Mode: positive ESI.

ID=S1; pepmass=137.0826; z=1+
- 96.0557,100 = C4H6N3+ loss of C2H3N
- 137.0825,86 = C6H9N4+ (precursor)
- 95.0605,51 = C5H7N2+ loss of CH2N2
- 97.0761,41 = C5H9N2+ loss of CN2
- 56.0500,36 = C3H6N+ loss of C3H3N3
- 121.0762,31
- 111.0554,30
- 110.0715,30 = C5H8N3+ loss of HCN
- 55.0296,24 = C2H3N2+ loss of C4H6N2
- 121.0399,23
- 68.0498,21 = C4H6N+ loss of C2H3N3
- 109.0763,20
- 83.0605,17 = C4H7N2+ loss of C2H2N2
- 96.0682,16
Ion formula C6H9N4+; adduct and structure open. Retention time: 7.1 min.

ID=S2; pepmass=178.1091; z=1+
- 137.0825,100 = C6H9N4+ loss of C2H3N
- 95.0604,26 = C5H7N2+ loss of C3H5N3
- 119.0494,24
- 178.1095,24 = C8H12N5+ (precursor)
- 136.0874,23 = C7H10N3+ loss of CH2N2
- 110.0715,23 = C5H8N3+ loss of C3H4N2
- 161.0824,20 = C8H9N4+ loss of NH3
- 96.0557,14 = C4H6N3+ loss of C4H6N2
- 73.0288,11
- 91.8912,10
- 138.1029,9 = C7H12N3+ loss of CN2
- 58.0656,9 = C3H8N+
- 134.0715,8 = C7H8N3+ loss of CH4N2
- 122.0715,8 = C6H8N3+ loss of C2H4N2
Ion formula C8H12N5+; adduct and structure open. Retention time: 7.0 min.

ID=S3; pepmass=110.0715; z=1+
- 110.0715,100 = C5H8N3+ (precursor)
- 69.0451,19 = C3H5N2+ loss of C2H3N
- 70.0655,9 = C4H8N+ loss of CN2
- 68.0499,8 = C4H6N+ loss of CH2N2
- 83.0606,5 = C4H7N2+ loss of HCN
- 93.0449,4 = C5H5N2+ loss of NH3
- 94.0653,2
- 96.0557,2 = C4H6N3+ loss of CH2
- 58.0530,2
- 82.0653,1
- 70.0529,1
- 56.0500,1 = C3H6N+ loss of C2H2N2
- 81.0450,1 = C4H5N2+ loss of CH3N
- 82.0527,1
Ion formula C5H8N3+; adduct and structure open. Retention time: 7.1 min.

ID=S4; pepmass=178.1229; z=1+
- 178.1231,100 = C11H16NO+ (precursor)
- 119.0494,39 = C8H7O+ loss of C3H9N
- 58.0657,21 = C3H8N+
- 73.0287,20
- 88.0218,13
- 91.0544,12 = C7H7+ loss of C4H9NO
- 162.0764,10
- 89.0599,9
- 144.9265,7
- 161.0963,7 = C11H13O+ loss of NH3
- 100.8814,5
- 66.8841,4
- 97.9578,4
- 65.0058,4
Ion formula C11H16NO+; adduct and structure open. Retention time: 6.4 min.
Chance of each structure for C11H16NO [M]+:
trimethyl(phenacyl)azanium, C[N+](C)(C)CC(=O)c1ccccc1, p=26%
(2-formylphenyl)methyl-trimethylazanium, C[N+](C)(C)Cc1ccccc1C=O, p=20%
(3-formylphenyl)methyl-trimethylazanium, C[N+](C)(C)Cc1cccc(C=O)c1, p=13%
[(E)-2-(4-hydroxyphenyl)ethenyl]-trimethylazanium, C[N+](C)(C)C=Cc1ccc(O)cc1, p=12%
(4-formylphenyl)methyl-trimethylazanium, C[N+](C)(C)Cc1ccc(C=O)cc1, p=5%
not listed, p=24%

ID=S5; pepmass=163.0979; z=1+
- 163.0979,100 = C8H11N4+ (precursor)
- 122.0715,96 = C6H8N3+ loss of C2H3N
- 123.0792,43 = C6H9N3+•
- 81.0449,35 = C4H5N2+ loss of C4H6N2
- 82.0527,33
- 54.0344,29 = C3H4N+
- 136.0872,23 = C7H10N3+ loss of HCN
- 140.0823,20
- 121.0762,16 = C7H9N2+ loss of CH2N2
- 123.0668,15 = C5H7N4+ loss of C3H4
- 95.0604,12 = C5H7N2+ loss of C3H4N2
- 105.0337,11
- 124.0872,10 = C6H10N3+ loss of C2HN
- 97.0760,10 = C5H9N2+ loss of C3H2N2
Ion formula C8H11N4+; adduct and structure open. Retention time: 7.0 min.

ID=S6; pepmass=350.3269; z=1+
- 151.0968,100 = C6H15O4+
- 89.0599,73
- 133.0862,12
- 71.0859,11 = C5H11+
- 152.0997,9
- 90.9768,8
- 57.0705,8 = C4H9+
- 91.8905,7
- 85.1013,6 = C6H13+
- 91.8930,5
- 200.2408,5
- 107.0706,5 = C4H11O3+
- 109.1015,4 = C8H13+
- 162.1976,4
Likely formula C19H40O4 ([M+NH4]+, ion C19H44NO4+). Likely class: Organooxygen compounds. Retention time: 6.5 min.
Chance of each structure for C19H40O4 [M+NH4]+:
2-[2-(2-tridecoxyethoxy)ethoxy]ethanol, CCCCCCCCCCCCCOCCOCCOCCO, p=50%
2-[2-(2-tridecan-2-yloxyethoxy)ethoxy]ethanol, CCCCCCCCCCCC(C)OCCOCCOCCO, p=9%
not listed, p=41%

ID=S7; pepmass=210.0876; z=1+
- 168.0770,100 = C7H10N3O2+ loss of C2H2O
- 150.0665,26 = C7H8N3O+ loss of C2H4O2
- 90.9768,25
- 163.0979,8
- 169.0803,7
- 164.0824,6 = C8H10N3O+ loss of CH2O2
- 122.0716,5 = C6H8N3+ loss of C3H4O3
- 97.0762,5 = C5H9N2+
- 110.0713,5 = C5H8N3+
- 87.0442,4 = C4H7O2+
- 124.0874,4 = C6H10N3+ loss of C3H2O3
Ion formula C9H12N3O3+; adduct and structure open. Retention time: 7.2 min.

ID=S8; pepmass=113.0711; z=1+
- 113.0711,100 = C5H9N2O+ (precursor)
- 69.0451,38 = C3H5N2+ loss of C2H4O
- 95.0605,18 = C5H7N2+ loss of H2O
- 70.0655,16 = C4H8N+ loss of HNCO
- 71.0608,12 = C3H7N2+ loss of C2H2O
- 96.0809,9
- 58.0657,8 = C3H8N+ loss of C2HNO
- 85.0762,7 = C4H9N2+ loss of CO
- 97.0761,6
- 72.0811,5
- 68.0499,5 = C4H6N+ loss of CH3NO
- 59.0609,3 = C2H7N2+ loss of C3H2O
- 56.0500,3 = C3H6N+ loss of C2H3NO
- 54.0344,2 = C3H4N+ loss of C2H5NO
Likely formula C5H8N2O ([M+H]+, ion C5H9N2O+). Retention time: 7.1 min.
Chance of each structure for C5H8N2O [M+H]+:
OCCn1ccnc1, p=25%
not listed, p=75%

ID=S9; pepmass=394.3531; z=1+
- 195.1232,100 = C8H19O5+
- 89.0598,86
- 133.0862,41
- 90.9768,14
- 80.9481,14
- 196.1267,14
- 151.0964,11 = C6H15O4+
- 57.0704,11 = C4H9+
- 79.9700,9
- 71.0857,9 = C5H11+
- 132.9874,8
- 147.8820,7
- 104.0739,7
- 257.7511,7
Likely formula C21H44O5 ([M+NH4]+, ion C21H48NO5+). Likely class: Organooxygen compounds. Retention time: 6.8 min.
Chance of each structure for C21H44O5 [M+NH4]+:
2-[2-[2-(2-tridecoxyethoxy)ethoxy]ethoxy]ethanol, CCCCCCCCCCCCCOCCOCCOCCOCCO, p=13%
2-[2-[2-(2-tridecan-7-yloxyethoxy)ethoxy]ethoxy]ethanol, CCCCCCC(CCCCCC)OCCOCCOCCOCCO, p=6%
CCCCCCCCCCCC(C)OCCOCCOCCOCCO (in silico), p=4%
not listed, p=77%

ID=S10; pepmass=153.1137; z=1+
- 112.0871,100 = C5H10N3+ loss of C2H3N
- 153.1137,67 = C7H13N4+ (precursor)
- 111.0919,35 = C6H11N2+ loss of CH2N2
- 70.0655,26 = C4H8N+ loss of C3H5N3
- 136.0873,24 = C7H10N3+ loss of NH3
- 110.0715,20 = C5H8N3+ loss of C2H5N
- 95.0604,20 = C5H7N2+ loss of C2H6N2
- 85.0762,11 = C4H9N2+ loss of C3H4N2
- 71.0607,10 = C3H7N2+ loss of C4H6N2
- 111.0793,10
- 72.0810,10 = C4H10N+ loss of C3H3N3
- 109.0763,8 = C6H9N2+ loss of CH4N2
- 68.0498,6 = C4H6N+ loss of C3H7N3
- 126.1028,6 = C6H12N3+ loss of HCN
Ion formula C7H13N4+; adduct and structure open. Retention time: 7.0 min.

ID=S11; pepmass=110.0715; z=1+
- 110.0715,100 = C5H8N3+ (precursor)
- 69.0451,16 = C3H5N2+ loss of C2H3N
- 68.0498,6 = C4H6N+ loss of CH2N2
- 83.0606,6 = C4H7N2+ loss of HCN
- 70.0655,5 = C4H8N+ loss of CN2
- 93.0449,3 = C5H5N2+ loss of NH3
- 87.0043,3
- 82.0654,1
- 94.0652,1
- 96.0557,1 = C4H6N3+ loss of CH2
- 88.0043,1
- 84.0810,1
Ion formula C5H8N3+; adduct and structure open. Retention time: 6.9 min.

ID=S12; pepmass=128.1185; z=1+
- 111.0919,100 = C6H11N2+ loss of NH3
- 70.0655,49 = C4H8N+ loss of C2H6N2
- 59.0609,31 = C2H7N2+ loss of C4H7N
- 85.0762,26 = C4H9N2+ loss of C2H5N
- 60.0448,23
- 128.1185,14 = C6H14N3+ (precursor)
- 100.0758,13
- 83.0606,11 = C4H7N2+ loss of C2H7N
- 82.0655,10 = C5H8N+ loss of CH6N2
- 86.0603,8
- 112.0953,7
- 87.0920,7 = C4H11N2+ loss of C2H3N
- 58.0657,6 = C3H8N+ loss of C3H6N2
- 84.0810,6 = C5H10N+ loss of CH4N2
Ion formula C6H14N3+; adduct and structure open. Retention time: 6.8 min.
Chance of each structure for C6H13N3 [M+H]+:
2-(2-methyl-4,5-dihydroimidazol-1-yl)ethanamine, CC1=NCCN1CCN, p=10%
not listed, p=90%

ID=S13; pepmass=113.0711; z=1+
- 113.0711,100 = C5H9N2O+ (precursor)
- 69.0451,36 = C3H5N2+ loss of C2H4O
- 58.0656,9 = C3H8N+ loss of C2HNO
- 96.0808,6
- 72.0811,5
- 68.0498,3 = C4H6N+ loss of CH3NO
- 86.0602,3 = C4H8NO+ loss of HCN
- 70.0655,3 = C4H8N+ loss of HNCO
- 91.8913,2
- 69.0702,2
- 83.0605,2 = C4H7N2+ loss of CH2O
- 96.0445,2 = C5H6NO+ loss of NH3
- 89.0021,2
- 67.0545,2
Likely formula C5H8N2O ([M+H]+, ion C5H9N2O+). Retention time: 6.4 min.
Chance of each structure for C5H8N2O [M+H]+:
OCCn1ccnc1, p=24%
not listed, p=76%

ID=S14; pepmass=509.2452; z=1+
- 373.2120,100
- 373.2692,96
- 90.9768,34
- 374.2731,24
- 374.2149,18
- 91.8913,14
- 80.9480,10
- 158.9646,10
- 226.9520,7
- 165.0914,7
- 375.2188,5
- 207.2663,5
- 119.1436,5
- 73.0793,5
Not annotated. Retention time: 6.5 min.

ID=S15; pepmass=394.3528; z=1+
- 195.1232,100 = C8H19O5+
- 89.0599,97
- 133.0863,37
- 57.0705,12 = C4H9+
- 80.9481,10
- 71.0859,9 = C5H11+
- 177.1126,8
- 151.0971,8 = C6H15O4+
- 90.9768,7
- 196.1272,7
- 231.1181,7
- 353.2648,7
- 253.1638,6
- 173.9504,6
Likely formula C21H44O5 ([M+NH4]+, ion C21H48NO5+). Likely class: Organooxygen compounds. Retention time: 6.6 min.
Chance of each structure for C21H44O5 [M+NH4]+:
2-[2-[2-(2-tridecoxyethoxy)ethoxy]ethoxy]ethanol, CCCCCCCCCCCCCOCCOCCOCCOCCO, p=13%
2-[2-[2-(2-tridecan-7-yloxyethoxy)ethoxy]ethoxy]ethanol, CCCCCCC(CCCCCC)OCCOCCOCCOCCO, p=6%
CCCCCCCCCCCC(C)OCCOCCOCCOCCO (in silico), p=4%
not listed, p=77%

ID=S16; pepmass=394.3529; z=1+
- 89.0598,100
- 195.1233,80 = C8H19O5+
- 133.0863,45
- 71.0859,16 = C5H11+
- 57.0704,14 = C4H9+
- 377.3263,9 = C21H45O5+ loss of NH3
- 85.1014,9 = C6H13+
- 177.1125,9
- 196.1266,7
- 151.0969,7 = C6H15O4+
- 107.0705,7 = C4H11O3+
Likely formula C21H44O5 ([M+NH4]+, ion C21H48NO5+). Likely class: Organooxygen compounds. Retention time: 6.4 min.
Chance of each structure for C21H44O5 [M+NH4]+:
2-[2-[2-(2-tridecoxyethoxy)ethoxy]ethoxy]ethanol, CCCCCCCCCCCCCOCCOCCOCCOCCO, p=30%
2-[2-[2-[2-(11-methyldodecoxy)ethoxy]ethoxy]ethoxy]ethanol, CC(C)CCCCCCCCCCOCCOCCOCCOCCO, p=5%
not listed, p=65%

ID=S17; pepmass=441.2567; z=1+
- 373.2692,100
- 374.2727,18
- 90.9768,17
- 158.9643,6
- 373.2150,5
Unknown. Retention time: 6.5 min.

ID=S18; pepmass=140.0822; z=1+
- 98.0714,100 = C4H8N3+ loss of C2H2O
- 122.0715,51 = C6H8N3+ loss of H2O
- 140.0822,24 = C6H10N3O+ (precursor)
- 74.0967,20
- 95.0604,20 = C5H7N2+ loss of CH3NO
- 99.0554,13 = C4H7N2O+ loss of C2H3N
- 59.0608,12 = C2H7N2+ loss of C4H3NO
- 113.9639,9
- 100.0506,9 = C3H6N3O+ loss of C3H4
- 99.0917,9
- 97.0762,8 = C5H9N2+ loss of HNCO
- 81.0450,8 = C4H5N2+ loss of C2H5NO
- 57.0452,8 = C2H5N2+ loss of C4H5NO
- 112.0871,7 = C5H10N3+ loss of CO
Likely formula C6H9N3O ([M+H]+, ion C6H10N3O+). Retention time: 7.1 min.

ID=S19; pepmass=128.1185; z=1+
- 111.0919,100 = C6H11N2+ loss of NH3
- 70.0655,44 = C4H8N+ loss of C2H6N2
- 59.0609,35 = C2H7N2+ loss of C4H7N
- 85.0762,32 = C4H9N2+ loss of C2H5N
- 60.0449,23
- 83.0605,16 = C4H7N2+ loss of C2H7N
- 128.1184,14 = C6H14N3+ (precursor)
- 112.0952,8
- 86.0602,5
- 84.0809,4 = C5H10N+ loss of CH4N2
- 87.0917,4 = C4H11N2+ loss of C2H3N
- 82.0653,4 = C5H8N+ loss of CH6N2
- 58.0656,4 = C3H8N+ loss of C3H6N2
Ion formula C6H14N3+; adduct and structure open. Retention time: 7.0 min.
Chance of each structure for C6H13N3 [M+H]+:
2-(2-methyl-4,5-dihydroimidazol-1-yl)ethanamine, CC1=NCCN1CCN, p=10%
not listed, p=90%

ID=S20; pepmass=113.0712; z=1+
- 113.0711,100 = C5H9N2O+ (precursor)
- 69.0451,47 = C3H5N2+ loss of C2H4O
- 58.0657,8 = C3H8N+ loss of C2HNO
- 95.0605,5 = C5H7N2+ loss of H2O
- 68.0499,4 = C4H6N+ loss of CH3NO
- 96.0808,3
- 70.0484,3
- 70.0654,3 = C4H8N+ loss of HNCO
- 72.0811,3
- 96.0446,2 = C5H6NO+ loss of NH3
- 71.0607,2 = C3H7N2+ loss of C2H2O
Likely formula C5H8N2O ([M+H]+, ion C5H9N2O+). Retention time: 6.7 min.
Chance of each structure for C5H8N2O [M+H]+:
OCCn1ccnc1, p=25%
not listed, p=75%

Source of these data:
Source: Homo sapiens
Instrument: Q Exactive
Study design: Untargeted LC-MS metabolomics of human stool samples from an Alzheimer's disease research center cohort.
Material: stool
Title: U19 Stanford ADRC Samples
